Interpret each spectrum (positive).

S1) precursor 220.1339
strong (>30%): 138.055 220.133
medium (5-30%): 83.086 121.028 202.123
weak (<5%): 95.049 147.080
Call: C13H18NO2+; most likely C13H17NO2 as [M+H]+. No structure assigned. Estimated probability 0.99. Elutes at 3.4 min.
Possible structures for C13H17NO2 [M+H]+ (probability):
  N-cyclohexyl-4-hydroxybenzamide, O=C(NC1CCCCC1)c1ccc(O)cc1 (0.10)
  N-cyclohexyl-2-hydroxybenzamide, O=C(NC1CCCCC1)c1ccccc1O (0.08)
  other (0.82)
Peaks:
  83.086: C6H11+ (C7H7NO2 lost)
  95.049: C6H7O+ (C7H11NO lost)
  121.028: C7H5O2+ (C6H13N lost)
  138.055: C7H8NO2+ (C6H10 lost)
  147.080: C10H11O+ (C3H7NO lost)
  202.123: C13H16NO+ (H2O lost)
  220.133: C13H18NO2+ precursor

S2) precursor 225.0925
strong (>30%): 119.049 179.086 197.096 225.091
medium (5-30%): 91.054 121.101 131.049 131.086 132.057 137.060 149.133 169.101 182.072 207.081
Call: Composition C15H13O2+; not identified further. Possibly formed in the source. Estimated probability 0.97. Elutes at 3.4 min.
Peaks:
  91.054: C7H7+ (C8H6O2 lost)
  119.049: C8H7O+ (C7H6O lost)
  131.049: C9H7O+ (C6H6O lost)
  132.057: C9H8O+•
  137.060: C8H9O2+ (C7H4 lost)
  169.101: C13H13+ (C2O2 lost)
  179.086: C14H11+ (CH2O2 lost)
  182.072: C13H10O+•
  197.096: C14H13O+ (CO lost)
  207.081: C15H11O+ (H2O lost)
  225.091: C15H13O2+ precursor

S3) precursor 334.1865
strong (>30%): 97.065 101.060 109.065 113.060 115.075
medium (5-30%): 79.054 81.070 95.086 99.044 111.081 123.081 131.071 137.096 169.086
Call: C15H28NO7+; most likely C15H24O7 as [M+NH4]+. No structure assigned. Estimated probability 0.91. Elutes at 3.5 min.
Peaks:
  79.054: C6H7+
  81.070: C6H9+
  95.086: C7H11+
  97.065: C6H9O+
  99.044: C5H7O2+
  101.060: C5H9O2+
  109.065: C7H9O+
  111.081: C7H11O+
  113.060: C6H9O2+
  115.075: C6H11O2+
  131.071: C6H11O3+
  137.096: C9H13O+ (C6H15NO6 lost)
  169.086: C9H13O3+ (C6H15NO4 lost)

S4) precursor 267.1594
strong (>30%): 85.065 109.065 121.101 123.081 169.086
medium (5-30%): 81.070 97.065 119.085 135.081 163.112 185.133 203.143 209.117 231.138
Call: Composition C15H23O4+; not identified further. Estimated probability 1.00. Elutes at 3.5 min.
Peaks:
  81.070: C6H9+ (C9H14O4 lost)
  85.065: C5H9O+ (C10H14O3 lost)
  97.065: C6H9O+ (C9H14O3 lost)
  109.065: C7H9O+ (C8H14O3 lost)
  119.085: C9H11+ (C6H12O4 lost)
  121.101: C9H13+ (C6H10O4 lost)
  135.081: C9H11O+ (C6H12O3 lost)
  163.112: C11H15O+ (C4H8O3 lost)
  169.086: C9H13O3+ (C6H10O lost)
  185.133: C14H17+ (CH6O4 lost)
  203.143: C14H19O+ (CH2O2 + H2O lost)
  209.117: C12H17O3+ (C3H6O lost)
  231.138: C15H19O2+ (2 H2O lost)

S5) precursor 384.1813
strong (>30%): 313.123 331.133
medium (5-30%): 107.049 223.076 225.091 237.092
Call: Composition C22H26NO5+; not identified further. Estimated probability 0.99. Elutes at 3.6 min.
Peaks:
  107.049: C7H7O+
  223.076: C15H11O2+ (C7H15NO3 lost)
  225.091: C15H13O2+ (C7H13NO3 lost)
  237.092: C16H13O2+ (C6H13NO3 lost)
  313.123: C22H17O2+ (H9NO3 lost)
  331.133: C22H19O3+ (2 H2O + NH3 lost)

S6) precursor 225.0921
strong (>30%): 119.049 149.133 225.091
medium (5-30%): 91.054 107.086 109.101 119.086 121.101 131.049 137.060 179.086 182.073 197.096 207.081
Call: Composition C15H13O2+; not identified further. Possibly formed in the source. Estimated probability 0.92. Elutes at 3.6 min.
Peaks:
  91.054: C7H7+ (C8H6O2 lost)
  119.049: C8H7O+ (C7H6O lost)
  131.049: C9H7O+ (C6H6O lost)
  137.060: C8H9O2+ (C7H4 lost)
  179.086: C14H11+ (CH2O2 lost)
  182.073: C13H10O+•
  197.096: C14H13O+ (CO lost)
  207.081: C15H11O+ (H2O lost)
  225.091: C15H13O2+ precursor

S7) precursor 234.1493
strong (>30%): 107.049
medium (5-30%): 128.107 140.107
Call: Composition C14H20NO2+; not identified further. Estimated probability 0.99. Elutes at 3.6 min.
Peaks:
  107.049: C7H7O+ (C7H13NO lost)
  128.107: C7H14NO+ (C7H6O lost)
  140.107: C8H14NO+ (C6H6O lost)

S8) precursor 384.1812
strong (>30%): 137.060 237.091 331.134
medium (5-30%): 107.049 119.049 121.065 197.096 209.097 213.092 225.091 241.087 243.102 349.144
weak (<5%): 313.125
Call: Composition C22H26NO5+; not identified further. Estimated probability 1.00. Elutes at 3.7 min.
Peaks:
  107.049: C7H7O+
  119.049: C8H7O+
  121.065: C8H9O+
  137.060: C8H9O2+
  197.096: C14H13O+ (C8H13NO4 lost)
  209.097: C15H13O+ (C7H13NO4 lost)
  213.092: C14H13O2+ (C8H13NO3 lost)
  225.091: C15H13O2+ (C7H13NO3 lost)
  237.091: C16H13O2+ (C6H13NO3 lost)
  241.087: C15H13O3+ (C7H13NO2 lost)
  243.102: C15H15O3+ (C7H11NO2 lost)
  331.134: C22H19O3+ (2 H2O + NH3 lost)
  349.144: C22H21O4+ (H2O + NH3 lost)

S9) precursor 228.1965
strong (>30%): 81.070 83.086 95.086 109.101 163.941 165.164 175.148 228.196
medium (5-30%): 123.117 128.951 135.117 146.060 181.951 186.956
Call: Composition C13H26NO2+; not identified further. Estimated probability 1.00. Elutes at 3.8 min.
Peaks:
  81.070: C6H9+ (C7H17NO2 lost)
  83.086: C6H11+ (C7H15NO2 lost)
  95.086: C7H11+ (C6H15NO2 lost)
  109.101: C8H13+ (C5H13NO2 lost)
  123.117: C9H15+ (C4H11NO2 lost)
  135.117: C10H15+ (C3H11NO2 lost)
  165.164: C12H21+ (CH5NO2 lost)
  175.148: C13H19+ (2 H2O + NH3 lost)
  228.196: C13H26NO2+ precursor

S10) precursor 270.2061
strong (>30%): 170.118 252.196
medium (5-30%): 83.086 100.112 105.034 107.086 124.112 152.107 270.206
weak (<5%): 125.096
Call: C15H28NO3+; most likely C15H27NO3 as [M+H]+. No structure assigned. Estimated probability 0.97. Elutes at 3.8 min.
Peaks:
  83.086: C6H11+ (C9H17NO3 lost)
  100.112: C6H14N+ (C9H14O3 lost)
  105.034: C7H5O+ (C8H23NO2 lost)
  107.086: C8H11+ (C7H17NO3 lost)
  124.112: C8H14N+ (C7H14O3 lost)
  125.096: C8H13O+ (C7H15NO2 lost)
  152.107: C9H14NO+ (C6H14O2 lost)
  170.118: C9H16NO2+ (C6H12O lost)
  252.196: C15H26NO2+ (H2O lost)
  270.206: C15H28NO3+ precursor

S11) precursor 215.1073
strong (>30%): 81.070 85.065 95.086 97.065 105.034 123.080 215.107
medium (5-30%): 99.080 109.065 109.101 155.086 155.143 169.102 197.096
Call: Composition C14H15O2+; not identified further. Estimated probability 1.00. Elutes at 3.8 min.
Peaks:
  81.070: C6H9+ (C8H6O2 lost)
  85.065: C5H9O+ (C9H6O lost)
  95.086: C7H11+ (C7H4O2 lost)
  97.065: C6H9O+ (C8H6O lost)
  99.080: C6H11O+ (C8H4O lost)
  105.034: C7H5O+ (C7H10O lost)
  109.065: C7H9O+ (C7H6O lost)
  155.086: C12H11+ (C2H4O2 lost)
  169.102: C13H13+ (CH2O2 lost)
  197.096: C14H13O+ (H2O lost)
  215.107: C14H15O2+ precursor

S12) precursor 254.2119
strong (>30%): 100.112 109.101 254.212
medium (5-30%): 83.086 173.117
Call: Composition C15H28NO2+; not identified further. Estimated probability 0.99. Elutes at 3.9 min.
Peaks:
  83.086: C6H11+ (C9H17NO2 lost)
  100.112: C6H14N+ (C9H14O2 lost)
  109.101: C8H13+ (C7H15NO2 lost)
  254.212: C15H28NO2+ precursor

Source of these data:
Source: Marinobacter
Instrument: Q Exactive
Preparation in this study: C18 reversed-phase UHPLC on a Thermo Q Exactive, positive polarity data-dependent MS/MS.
Treatment: iron 3 mM
Study: Bacterial inhibitory zone exp 20190118
